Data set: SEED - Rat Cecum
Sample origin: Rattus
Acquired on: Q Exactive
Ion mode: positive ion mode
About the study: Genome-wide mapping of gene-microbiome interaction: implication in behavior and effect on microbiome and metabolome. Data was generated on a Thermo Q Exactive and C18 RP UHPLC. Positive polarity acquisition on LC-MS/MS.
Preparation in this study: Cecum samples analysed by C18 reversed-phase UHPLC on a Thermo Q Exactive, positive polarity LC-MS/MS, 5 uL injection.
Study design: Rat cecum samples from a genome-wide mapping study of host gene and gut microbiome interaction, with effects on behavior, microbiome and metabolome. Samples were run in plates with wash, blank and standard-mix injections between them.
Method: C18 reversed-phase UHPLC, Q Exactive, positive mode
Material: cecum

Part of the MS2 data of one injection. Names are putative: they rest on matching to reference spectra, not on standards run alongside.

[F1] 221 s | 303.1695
DOMINANT, over 40%: [150.0910 [C9H12NO+ (C8H11NO2 lost)], 178.0858 [C10H12NO2+ (C7H11NO lost)], 126.0910 [C7H12NO+ (C10H11NO2 lost)], 180.1014 [C10H14NO2+ (C7H9NO lost)]]
INTERMEDIATE, 10 to 40%: [275.1749 [C16H23N2O2+ (CO lost)], 108.0807 [C7H10N+ (C10H13NO3 lost)], 83.0856 [C6H11+], 136.0757 [C8H10NO+ (C9H13NO2 lost)]]
MINOR, up to 10%: [233.1638 [C14H21N2O+ (C3H2O2 lost)], 55.0546 [C4H7+], 124.0757 [C7H10NO+ (C10H13NO2 lost)], 95.0856 [C7H11+], 208.1386, 140.0332 [C6H6NO3+ (C11H17N lost)], 253.9798, 162.1931]
Identity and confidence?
Ion formula C17H23N2O3+; adduct and structure open. (p = 0.99)

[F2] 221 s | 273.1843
DOMINANT, over 40%: [273.1848 [precursor], 213.1635 [C16H21+ (C2H4O2 lost)], 131.0857 [C10H11+ (C8H14O2 lost)]]
INTERMEDIATE, 10 to 40%: [145.1011 [C11H13+ (C7H12O2 lost)], 255.2115, 159.1165 [C12H15+ (C6H10O2 lost)], 81.0700 [C6H9+ (C12H16O2 lost)]]
MINOR, up to 10%: [232.9277, 95.0854 [C7H11+ (C11H14O2 lost)], 157.1016 [C12H13+ (C6H12O2 lost)], 211.1480 [C16H19+ (C2H6O2 lost)], 105.0689 [C8H9+ (C10H16O2 lost)], 133.1007 [C10H13+ (C8H12O2 lost)], 169.1004 [C13H13+ (C5H12O2 lost)], 252.8647]
Annotation?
Ion formula C18H25O2+; adduct and structure open. (p = 1.00)

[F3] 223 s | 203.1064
DOMINANT, over 40%: [203.1061 [precursor]]
INTERMEDIATE, 10 to 40%: [161.0595 [C10H9O2+ (C3H6 lost)], 123.0440 [C7H7O2+ (C6H8 lost)]]
MINOR, up to 10%: [139.9820, 185.0939, 65.0281]
Which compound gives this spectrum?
Ion formula C13H15O2+; adduct and structure open. (p = 0.96)

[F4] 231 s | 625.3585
DOMINANT, over 40%: [344.1722 [C19H24N2O4+•], 468.2487 [C26H34N3O5+ (C8H15NO2 lost)]]
INTERMEDIATE, 10 to 40%: [301.1533 [C17H21N2O3+], 593.3360, 343.1657 [C19H23N2O4+], 180.1016 [C10H14NO2+], 469.2505, 231.1127 [C13H15N2O2+], 83.0855 [C6H11+]]
MINOR, up to 10%: [345.1732, 126.0914 [C7H12NO+], 285.1588 [C17H21N2O2+], 594.3323, 329.1489 [C18H21N2O4+], 55.0546 [C4H7+], 289.1550 [C16H21N2O3+], 302.1552, 593.4267, 157.0251, 197.9509]
Which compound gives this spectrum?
Likely formula C34H48N4O7 ([M+H]+, ion C34H49N4O7+). Class: Tetrapyrroles and derivatives. (p = 0.98)

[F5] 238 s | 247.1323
DOMINANT, over 40%: [229.1219 [C15H17O2+ (H2O lost)], 187.1114 [C13H15O+ (C2H4O2 lost)], 201.1270 [C14H17O+ (CH2O2 lost)], 247.1323 [precursor], 99.0438 [C5H7O2+ (C10H12O lost)]]
INTERMEDIATE, 10 to 40%: [159.1165 [C12H15+ (C3H4O3 lost)], 145.0644 [C10H9O+ (C5H10O2 lost)], 185.0957 [C13H13O+ (C2H6O2 lost)], 119.0852 [C9H11+ (C6H8O3 lost)], 133.0644 [C9H9O+ (C6H10O2 lost)], 101.0595 [C5H9O2+ (C10H10O lost)], 211.1116 [C15H15O+ (2 H2O lost)], 183.1163 [C14H15+ (CH2O2 + H2O lost)], 169.1009 [C13H13+ (C2H6O3 lost)], 173.0958 [C12H13O+ (C3H6O2 lost)], 172.0876 [C12H12O+•], 149.0593 [C9H9O2+ (C6H10O lost)], 159.0804 [C11H11O+ (C4H8O2 lost)], 121.0646 [C8H9O+ (C7H10O2 lost)], 129.0544 [C6H9O3+ (C9H10 lost)], 131.0854 [C10H11+ (C5H8O3 lost)], 105.0697 [C8H9+ (C7H10O3 lost)]]
What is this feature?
Ion formula C15H19O3+; adduct and structure open. (p = 1.00)

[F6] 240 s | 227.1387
DOMINANT, over 40%: [157.0605 [C6H9N2O3+ (C5H10 lost)]]
INTERMEDIATE, 10 to 40%: [97.0282 [C5H5O2+ (C6H14N2O lost)], 129.0654 [C5H9N2O2+ (C6H10O lost)]]
MINOR, up to 10%: [114.0548 [C5H8NO2+ (C6H11NO lost)], 86.0599 [C4H8NO+ (C7H11NO2 lost)], 227.1389 [precursor], 132.0656 [C5H10NO3+ (C6H9N lost)], 69.0338, 158.0642, 71.0859]
Identity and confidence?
Likely formula C11H18N2O3 ([M+H]+, ion C11H19N2O3+). Class: Azolidines. (p = 0.98).
Ranked candidates for C11H18N2O3 [M+H]+: pentobarbital, CCCC(C)C1(CC)C(=O)NC(=O)NC1=O (0.30); 5-ethyl-5-pentan-3-yl-1,3-diazinane-2,4,6-trione, CCC(CC)C1(CC)C(=O)NC(=O)NC1=O (0.06); Amobarbital, CCC1(CCC(C)C)C(=O)N=C(O)NC1=O (0.06); 5-ethyl-1-pentan-2-yl-1,3-diazinane-2,4,6-trione, CCCC(C)N1C(=O)NC(=O)C(CC)C1=O (0.05); none of these (0.53)

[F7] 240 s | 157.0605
DOMINANT, over 40%: [97.0282 [C5H5O2+ (CH4N2O lost)], 157.0605 [precursor]]
INTERMEDIATE, 10 to 40%: [114.0547 [C5H8NO2+ (HNCO lost)], 129.0654 [C5H9N2O2+ (CO lost)], 86.0599 [C4H8NO+ (C2HNO2 lost)], 69.0337 [C4H5O+ (C2H4N2O2 lost)], 115.9638]
MINOR, up to 10%: [132.0654, 56.9651, 74.9376, 98.0316, 68.9972, 142.0772, 133.9742, 71.0493, 61.0399, 125.0024]
Best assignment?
Ion formula C6H9N2O3+; adduct and structure open. Class: Diazines. Possibly formed in the source. (p = 1.00)

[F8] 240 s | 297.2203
DOMINANT, over 40%: [297.2202 [precursor]]
INTERMEDIATE, 10 to 40%: [279.2098 [C21H27+ (H2O lost)], 157.1009 [C12H13+ (C9H16O lost)], 215.1429 [C15H19O+ (C6H10 lost)], 85.0647 [C5H9O+], 171.1163 [C13H15+ (C8H14O lost)], 185.1322 [C14H17+ (C7H12O lost)]]
MINOR, up to 10%: [197.1320 [C15H17+ (C6H12O lost)], 223.1480 [C17H19+ (C4H10O lost)], 145.1005 [C11H13+ (C10H16O lost)], 241.1580 [C17H21O+ (C4H8 lost)], 159.1166 [C12H15+ (C9H14O lost)], 183.1163 [C14H15+ (C7H14O lost)], 95.0854 [C7H11+], 237.1636 [C18H21+ (C3H8O lost)], 131.0854 [C10H11+ (C11H18O lost)], 232.9275, 239.1795 [C18H23+ (C3H6O lost)], 253.1957, 280.2126, 211.1472 [C16H19+ (C5H10O lost)], 93.0695 [C7H9+]]
Annotation?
Ion formula C21H29O+; adduct and structure open. (p = 0.96)

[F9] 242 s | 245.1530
DOMINANT, over 40%: [201.1266 [C14H17O+ (C2H4O lost)], 245.1529 [precursor], 149.0958 [C10H13O+ (C6H8O lost)]]
INTERMEDIATE, 10 to 40%: [227.1429 [C16H19O+ (H2O lost)], 203.1423 [C14H19O+ (C2H2O lost)]]
MINOR, up to 10%: [189.1279 [C13H17O+ (C3H4O lost)], 228.0476, 199.1464, 171.1169 [C13H15+ (C3H6O2 lost)]]
Which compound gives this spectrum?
Ion formula C16H21O2+; adduct and structure open. Class: Benzopyrans. (p = 1.00)

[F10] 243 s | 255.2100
DOMINANT, over 40%: [255.2100 [precursor]]
INTERMEDIATE, 10 to 40%: [159.1163 [C12H15+ (C7H12 lost)], 147.1164 [C11H15+ (C8H12 lost)]]
MINOR, up to 10%: [145.1010 [C11H13+ (C8H14 lost)], 199.1474 [C15H19+ (C4H8 lost)], 173.1321 [C13H17+ (C6H10 lost)], 232.9274, 161.1321 [C12H17+ (C7H10 lost)], 81.0702 [C6H9+ (C13H18 lost)], 121.1006 [C9H13+ (C10H14 lost)], 107.0852 [C8H11+ (C11H16 lost)], 93.0696 [C7H9+ (C12H18 lost)], 131.0856 [C10H11+ (C9H16 lost)], 133.1012 [C10H13+ (C9H14 lost)], 213.1644, 95.0850 [C7H11+ (C12H16 lost)], 135.1160 [C10H15+ (C9H12 lost)], 105.0693 [C8H9+ (C11H18 lost)], 67.0541 [C5H7+ (C14H20 lost)]]
Which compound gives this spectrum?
Ion formula C19H27+; adduct and structure open. Class: Steroids and steroid derivatives. (p = 1.00)

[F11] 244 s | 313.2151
DOMINANT, over 40%: [313.2151 [precursor]]
INTERMEDIATE, 10 to 40%: [253.1944 [C19H25+ (C2H4O2 lost)], 295.2042 [C21H27O+ (H2O lost)], 85.0648 [C5H9O+], 159.1166 [C12H15+ (C9H14O2 lost)], 271.2048 [C19H27O+ (C2H2O lost)]]
MINOR, up to 10%: [171.1163 [C13H15+ (C8H14O2 lost)], 95.0854 [C7H11+], 197.1320 [C15H17+ (C6H12O2 lost)], 145.1008 [C11H13+ (C10H16O2 lost)], 173.1318 [C13H17+ (C8H12O2 lost)], 107.0853 [C8H11+], 199.1474 [C15H19+ (C6H10O2 lost)], 157.1009 [C12H13+ (C9H16O2 lost)], 183.1164 [C14H15+ (C7H14O2 lost)], 93.0697 [C7H9+], 211.1479 [C16H19+ (C5H10O2 lost)], 119.0852 [C9H11+ (C12H18O2 lost)], 225.1628 [C17H21+ (C4H8O2 lost)], 251.1793 [C19H23+ (C2H6O2 lost)], 131.0852 [C10H11+ (C11H18O2 lost)], 255.1741 [C18H23O+ (C3H6O lost)]]
What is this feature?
Ion formula C21H29O2+; adduct and structure open. (p = 1.00)

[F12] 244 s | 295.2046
DOMINANT, over 40%: [295.2044 [precursor]]
INTERMEDIATE, 10 to 40%: [267.2094 [C20H27+ (CO lost)], 253.1942 [C19H25+ (C2H2O lost)], 213.1271 [C15H17O+ (C6H10 lost)], 211.1475 [C16H19+ (C5H8O lost)], 239.1430 [C17H19O+ (C4H8 lost)]]
MINOR, up to 10%: [225.1634 [C17H21+ (C4H6O lost)], 277.1937 [C21H25+ (H2O lost)], 85.0647 [C5H9O+], 225.1274 [C16H17O+ (C5H10 lost)], 197.1326 [C15H17+ (C6H10O lost)], 251.1783 [C19H23+ (C2H4O lost)], 155.0848 [C12H11+ (C9H16O lost)], 207.1162 [C16H15+ (C5H12O lost)], 141.0696 [C11H9+ (C10H18O lost)], 173.1321 [C13H17+ (C8H10O lost)], 227.1427 [C16H19O+ (C5H8 lost)], 169.1005 [C13H13+ (C8H14O lost)], 183.1159 [C14H15+ (C7H12O lost)], 221.1316 [C17H17+ (C4H10O lost)], 171.1156 [C13H15+ (C8H12O lost)], 209.1315 [C16H17+ (C5H10O lost)]]
What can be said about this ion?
Ion formula C21H27O+; adduct and structure open. (p = 0.92)

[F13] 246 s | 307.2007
DOMINANT, over 40%: [182.1172 [C10H16NO2+ (C7H11NO lost)]]
INTERMEDIATE, 10 to 40%: [122.0962 [C8H12N+ (C9H15NO3 lost)], 247.1798 [C15H23N2O+ (C2H4O2 lost)], 164.1068 [C10H14NO+ (C7H13NO2 lost)]]
MINOR, up to 10%: [307.2009 [precursor], 126.0911 [C7H12NO+ (C10H15NO2 lost)], 183.1207, 83.0855 [C6H11+], 55.0546, 123.0996, 248.1833, 289.1890]
Which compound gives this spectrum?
Best ion formula, uncertain: C17H27N2O3+. (p = 0.51)

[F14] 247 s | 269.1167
DOMINANT, over 40%: [175.0749 [C11H11O2+ (C6H6O lost)], 269.1163 [precursor], 251.1061 [C17H15O2+ (H2O lost)]]
MINOR, up to 10%: [133.0640 [C9H9O+ (C8H8O2 lost)], 121.0646 [C8H9O+ (C9H8O2 lost)], 107.0492, 227.1075, 251.1792, 147.0804, 157.0600, 91.9343, 116.9304, 185.2153, 61.9918, 199.1473]
Annotation?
Ion formula C17H17O3+; adduct and structure open. (p = 1.00)

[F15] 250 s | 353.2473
DOMINANT, over 40%: [353.2485 [precursor]]
INTERMEDIATE, 10 to 40%: [159.1167 [C12H15+ (C12H18O2 lost)], 211.1474 [C16H19+ (C8H14O2 lost)], 335.2358 [C24H31O+ (H2O lost)], 157.1010 [C12H13+ (C12H20O2 lost)], 252.1868 [C19H24+•], 197.1323 [C15H17+ (C9H16O2 lost)], 307.2425 [C23H31+ (CH2O2 lost)]]
MINOR, up to 10%: [95.0854 [C7H11+], 93.0698 [C7H9+], 183.1167 [C14H15+ (C10H18O2 lost)], 185.1319 [C14H17+ (C10H16O2 lost)], 271.1689 [C18H23O2+ (C6H10 lost)], 81.0699 [C6H9+], 243.1376 [C16H19O2+ (C8H14 lost)], 225.1636 [C17H21+ (C7H12O2 lost)], 145.1015 [C11H13+], 133.1014 [C10H13+], 173.1321 [C13H17+ (C11H16O2 lost)], 121.1010 [C9H13+], 55.0547 [C4H7+], 109.1010 [C8H13+]]
Annotation?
Ion formula C24H33O2+; adduct and structure open. (p = 1.00)

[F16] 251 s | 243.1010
DOMINANT, over 40%: [133.0645 [C9H9O+ (C6H6O2 lost)], 123.0437 [C7H7O2+ (C8H8O lost)], 107.0489 [C7H7O+ hydroxybenzyl]]
INTERMEDIATE, 10 to 40%: [105.0696 [C8H9+ (C7H6O3 lost)]]
MINOR, up to 10%: [243.1014 [precursor], 216.0471, 149.0595 [C9H9O2+ (piece *C1COc2cc(O)ccc2C1)], 134.0676, 124.0471, 137.0593 [C8H9O2+ (C7H6O lost)], 121.0643 [C8H9O+ (C7H6O2 lost)]]
What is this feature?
[M+H]+ of Equol (C15H14O3); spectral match. Oc1ccc(C2COc3cc(O)ccc3C2)cc1 A positional isomer or stereoisomer could give the same spectrum. Belongs to Isoflavonoids.

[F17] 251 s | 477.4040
DOMINANT, over 40%: [477.4039 [precursor], 86.0963 [C5H12N+], 459.3935 [C29H51N2O2+ (H2O lost)]]
INTERMEDIATE, 10 to 40%: [441.3817 [C29H49N2O+ (2 H2O lost)], 103.1226 [C5H15N2+]]
MINOR, up to 10%: [460.3924, 420.7628, 239.9168, 105.0697 [C8H9+], 117.8583, 347.4266, 121.8541, 311.9641, 81.9471, 116.0540]
What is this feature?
Likely formula C29H52N2O3 ([M+H]+, ion C29H53N2O3+). Class: Steroids and steroid derivatives. (p = 0.91).
Ranked candidates for C29H52N2O3 [M+H]+: CC(CCC(=O)NCCCCCN)C1CCC2C3CC(O)C4CC(O)CCC4(C)C3CCC12C (in silico) (0.10); CC(CCC(=O)NCCCN(C)C)C1CCC2C3CCC4CC(O)CCC4(C)C3CC(O)C12C (0.05); none of these (0.85)

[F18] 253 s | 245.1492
DOMINANT, over 40%: [139.1114 [C9H15O+ (C2H6N2O3 lost)], 61.0399, 69.0700 [C5H9+ (C6H12N2O4 lost)]]
INTERMEDIATE, 10 to 40%: [111.1165 [C8H15+ (C3H6N2O4 lost)], 157.1221 [C9H17O2+ (C2H4N2O2 lost)], 71.0858 [C5H11+ (C6H10N2O4 lost)], 156.1381 [C9H18NO+ (C2H3NO3 lost)], 199.1443 [C10H19N2O2+ (CH2O2 lost)], 227.1387 [C11H19N2O3+ (H2O lost)]]
MINOR, up to 10%: [86.0964 [C5H12N+ (C6H9NO4 lost)], 245.1502 [precursor], 87.0190 [C2H3N2O2+ (C9H18O2 lost)], 202.0329, 57.0702 [C4H9+ (C7H12N2O4 lost)], 140.1149, 95.0854, 216.0476, 87.0802, 228.0473, 145.1015, 184.1321, 187.1499]
Annotation?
Ion formula C11H21N2O4+; adduct and structure open. Class: Carboxylic acids and derivatives. (p = 1.00)

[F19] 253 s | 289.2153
DOMINANT, over 40%: [289.2151 [precursor], 229.1949 [C17H25+ (C2H4O2 lost)], 105.0034, 121.1008 [C9H13+ (C10H16O2 lost)], 95.0854 [C7H11+ (C12H18O2 lost)]]
INTERMEDIATE, 10 to 40%: [147.1163 [C11H15+ (C8H14O2 lost)], 149.1325 [C11H17+ (C8H12O2 lost)], 135.1160 [C10H15+ (C9H14O2 lost)], 133.1008 [C10H13+ (C9H16O2 lost)], 107.0852 [C8H11+ (C11H18O2 lost)], 93.0700 [C7H9+ (C12H20O2 lost)], 90.9769, 109.1013 [C8H13+ (C11H16O2 lost)], 81.0702 [C6H9+], 161.1328 [C12H17+ (C7H12O2 lost)], 119.0858 [C9H11+ (C10H18O2 lost)], 271.2056 [C19H27O+ (H2O lost)], 173.1327 [C13H17+ (C6H12O2 lost)], 105.0700 [C8H9+ (C11H20O2 lost)], 175.1484 [C13H19+ (C6H10O2 lost)]]
MINOR, up to 10%: [159.1170 [C12H15+ (C7H14O2 lost)], 123.1166 [C9H15+ (C10H14O2 lost)]]
Annotation?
Ion formula C19H29O2+; adduct and structure open. (p = 1.00).
Ranked candidates for C19H30O3 [M+H-H2O]+: Oxandrolone, CC12COC(=O)CC1CCC1C2CCC2(C)C1CCC2(C)O (0.12); CC12CCC3C(CCC4CC(O)CCC43C)C1CC(=O)OC2 (0.04); none of these (0.84)

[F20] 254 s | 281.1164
DOMINANT, over 40%: [133.0645 [C9H9O+ (C9H8O2 lost)]]
INTERMEDIATE, 10 to 40%: [281.1163 [precursor], 263.1059 [C18H15O2+ (H2O lost)], 149.0594 [C9H9O2+ (C9H8O lost)]]
MINOR, up to 10%: [107.0489 [C7H7O+ (C11H10O2 lost)], 245.0955 [C18H13O+ (2 H2O lost)], 134.0679, 105.0696 [C8H9+ (C10H8O3 lost)], 235.1111, 135.0437, 264.1089, 217.1011, 248.0821, 145.0647, 121.0647]
What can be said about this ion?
Ion formula C18H17O3+; adduct and structure open. Class: Furanoid lignans. (p = 0.98).
Ranked candidates for C18H18O4 [M+H-H2O]+: Enterolactone, O=C1OCC(Cc2cccc(O)c2)C1Cc1cccc(O)c1 (0.30); none of these (0.70)

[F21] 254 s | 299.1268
DOMINANT, over 40%: [133.0645 [C9H9O+ (C9H10O3 lost)], 107.0489 [C7H7O+ (piece *Cc1cccc(O)c1)]]
INTERMEDIATE, 10 to 40%: [263.1060 [C18H15O2+ (2 H2O lost)], 281.1163 [C18H17O3+ (H2O lost)]]
MINOR, up to 10%: [245.0955 [C18H13O+ (3 H2O lost)], 299.1266 [precursor], 235.1113 [C17H15O+ (CH2O2 + H2O lost)], 149.0594 [C9H9O2+ (C9H10O2 lost)], 145.0645 [C10H9O+ (C8H10O3 lost)], 121.0645 [C8H9O+ (C10H10O3 lost)], 159.0803 [C11H11O+ (C7H8O3 lost)], 134.0679, 105.0697 [C8H9+ (C10H10O4 lost)], 161.0597 [C10H9O2+ (C8H10O2 lost)], 108.0521, 248.0825, 264.1096, 121.0281 [C7H5O2+ (C11H14O2 lost)], 187.0750 [C12H11O2+ (C6H8O2 lost)], 135.0437 [C8H7O2+ (C10H12O2 lost)], 282.1194, 217.1006 [C17H13+ (CH6O4 lost)]]
Identity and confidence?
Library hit: Enterolactone; C18H18O4; [M+H]+; O=C1OCC(Cc2cccc(O)c2)C1Cc1cccc(O)c1. Belongs to Furanoid lignans.

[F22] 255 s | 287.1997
DOMINANT, over 40%: [287.1995 [precursor]]
MINOR, up to 10%: [269.1900 [C19H25O+ (H2O lost)], 145.1010 [C11H13+ (C8H14O2 lost)], 240.9108, 227.1794 [C17H23+ (C2H4O2 lost)], 241.1939 [C18H25+ (CH2O2 lost)], 133.1008 [C10H13+ (C9H14O2 lost)], 245.1524 [C16H21O2+ (C3H6 lost)], 107.0853 [C8H11+ (C11H16O2 lost)], 269.1145, 109.1012 [C8H13+ (C11H14O2 lost)], 81.0700 [C6H9+], 135.9597, 105.0695 [C8H9+ (C11H18O2 lost)], 257.1696, 256.3026, 159.1161 [C12H15+ (C7H12O2 lost)], 177.0342, 168.0789, 244.9772, 114.1252, 134.8603]
Which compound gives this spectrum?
Ion formula C19H27O2+; adduct and structure open. (p = 1.00)

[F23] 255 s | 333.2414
DOMINANT, over 40%: [333.2415 [precursor]]
INTERMEDIATE, 10 to 40%: [107.0852 [C8H11+], 149.1322 [C11H17+ (C10H16O3 lost)], 161.1321 [C12H17+ (C9H16O3 lost)], 81.0698 [C6H9+], 135.1164 [C10H15+ (C11H18O3 lost)], 315.2311 [C21H31O2+ (H2O lost)], 95.0853 [C7H11+], 147.1164 [C11H15+ (C10H18O3 lost)], 133.1008 [C10H13+], 121.1008 [C9H13+], 159.1164 [C12H15+ (C9H18O3 lost)], 93.0697 [C7H9+], 297.2198 [C21H29O+ (2 H2O lost)], 119.0852 [C9H11+], 175.1479 [C13H19+ (C8H14O3 lost)], 105.0696 [C8H9+]]
MINOR, up to 10%: [109.1010 [C8H13+], 279.2101 [C21H27+ (3 H2O lost)], 145.1008 [C11H13+ (C10H20O3 lost)], 173.1325 [C13H17+ (C8H16O3 lost)], 183.1010 [C10H15O3+ (C11H18 lost)]]
Identity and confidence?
Ion formula C21H33O3+; adduct and structure open. Class: Steroids and steroid derivatives. (p = 1.00)

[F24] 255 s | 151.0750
DOMINANT, over 40%: [151.0751 [precursor]]
INTERMEDIATE, 10 to 40%: [123.0801 [C8H11O+ (CO lost)], 95.0853 [C7H11+ (C2O2 lost)]]
MINOR, up to 10%: [67.0544 [C5H7+ (C4H4O2 lost)], 105.0697 [C8H9+ (CH2O2 lost)], 93.0697 [C7H9+ (C2H2O2 lost)], 108.0566, 124.0837, 81.0698 [C6H9+ (C3H2O2 lost)], 69.0337 [C4H5O+ (C5H6O lost)], 55.0546 [C4H7+ (C5H4O2 lost)], 95.0489 [C6H7O+ (C3H4O lost)], 96.0886, 83.0490 [C5H7O+ (C4H4O lost)], 79.0542 [C6H7+ (C3H4O2 lost)]]
Which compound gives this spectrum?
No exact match. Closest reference: 4-Methylcatechol, Cc1ccc(O)c(O)c1 ([M+H]+ 125.0597), shifted by +26.0157 (+C2H2). Formula C9H10O2, [M+H]+. Likely change: C2H2 more (two carbons and a double bond). The scaffold is a hypothesis.

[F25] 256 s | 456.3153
DOMINANT, over 40%: [131.0699 [C6H11O3+], 59.0495 [C3H7O+]]
INTERMEDIATE, 10 to 40%: [103.0750 [C5H11O2+]]
MINOR, up to 10%: [117.0907 [C6H13O2+], 189.1114, 415.1229, 85.0649, 57.0337, 84.9672, 253.2240, 340.8314, 98.0194]
Annotation?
Likely formula C21H42O9 ([M+NH4]+, ion C21H46NO9+). Class: Organooxygen compounds. (p = 0.99).
Ranked candidates for C21H42O9 [M+NH4]+: CC(O)COC(C)COC(C)COC(C)COC(C)COC(C)COC(C)C(=O)O (in silico) (0.15); CC(O)COC(C)COC(C)COC(C)COC(C)COC(C)COCCC(=O)O (0.05); none of these (0.80)
